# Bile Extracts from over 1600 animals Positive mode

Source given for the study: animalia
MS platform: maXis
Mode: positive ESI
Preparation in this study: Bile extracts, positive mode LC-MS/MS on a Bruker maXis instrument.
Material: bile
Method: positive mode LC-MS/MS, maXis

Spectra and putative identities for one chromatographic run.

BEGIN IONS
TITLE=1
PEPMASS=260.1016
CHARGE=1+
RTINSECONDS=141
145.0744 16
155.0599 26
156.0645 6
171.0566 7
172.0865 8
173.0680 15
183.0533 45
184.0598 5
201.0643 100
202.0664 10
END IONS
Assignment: C13H14N3O3+; most likely C13H13N3O3 as [M+H]+. No structure assigned. Likely class: Carboxylic acids and derivatives.
Annotated peaks: 201.0643 C11H9N2O2+ (loss of C2H5NO); 183.0533 C11H7N2O+ (loss of C2H7NO2); 172.0865 C10H10N3+ (loss of C3H4O3); 171.0566 C10H7N2O+ (loss of C3H7NO2); 155.0599 C10H7N2+; 145.0744 C9H9N2+
Ranked candidates for C13H13N3O3 [M+H]+: 2-acetamido-3-quinoxalin-2-ylpropanoic acid, CC(=O)NC(Cc1cnc2ccccc2n1)C(=O)O (9%); CC(=O)NC(Cc1ncnc2ccccc12)C(=O)O (in silico) (4%); other (87%)

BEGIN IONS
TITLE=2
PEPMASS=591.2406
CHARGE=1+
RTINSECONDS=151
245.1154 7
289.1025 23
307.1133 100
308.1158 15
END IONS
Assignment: Ion formula C28H40NaO12+; adduct and structure open.

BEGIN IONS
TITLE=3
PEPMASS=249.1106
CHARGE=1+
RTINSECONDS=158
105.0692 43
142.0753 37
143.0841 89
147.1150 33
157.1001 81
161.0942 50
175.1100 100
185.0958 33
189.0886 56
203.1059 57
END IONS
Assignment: C14H17O4+; most likely C14H16O4 as [M+H]+. No structure assigned.
Annotated peaks: 203.1059 C13H15O2+ (loss of CH2O2); 185.0958 C13H13O+ (loss of CH2O2 + H2O); 175.1100 C12H15O+ (loss of C2H2O3); 157.1001 C12H13+ (loss of C2H4O4); 143.0841 C11H11+; 105.0692 C8H9+

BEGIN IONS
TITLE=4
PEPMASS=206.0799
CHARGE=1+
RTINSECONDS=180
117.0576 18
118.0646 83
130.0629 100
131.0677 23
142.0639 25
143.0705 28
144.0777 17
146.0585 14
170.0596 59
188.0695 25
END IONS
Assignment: Neutral formula C11H11NO3 ([M+H]+); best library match Indolelactic acid, SMILES O=C(O)C(O)Cc1c[nH]c2ccccc12. (Indoles and derivatives).
Annotated peaks: 188.0695 C11H10NO2+ (loss of H2O); 170.0596 C11H8NO+ (loss of 2 H2O); 146.0585 C9H8NO+ (loss of C2H4O2); 142.0639 C10H8N+ (loss of CH2O2 + H2O); 118.0646 C8H8N+ (loss of C3H4O3)

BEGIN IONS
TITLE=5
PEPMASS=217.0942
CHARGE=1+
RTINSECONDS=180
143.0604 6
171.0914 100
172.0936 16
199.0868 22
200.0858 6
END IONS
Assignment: C12H13N2O2+; most likely C12H12N2O2 as [M+H]+. No structure assigned. Likely class: Diazanaphthalenes.
Annotated peaks: 199.0868 C12H11N2O+ (loss of H2O); 171.0914 C11H11N2+ (loss of CH2O2); 143.0604 C9H7N2+ (loss of C3H6O2)
Ranked candidates for C12H12N2O2 [M+H]+: 3-(4-methylquinazolin-2-yl)propanoic acid, Cc1nc(CCC(=O)O)nc2ccccc12 (16%); other (84%)
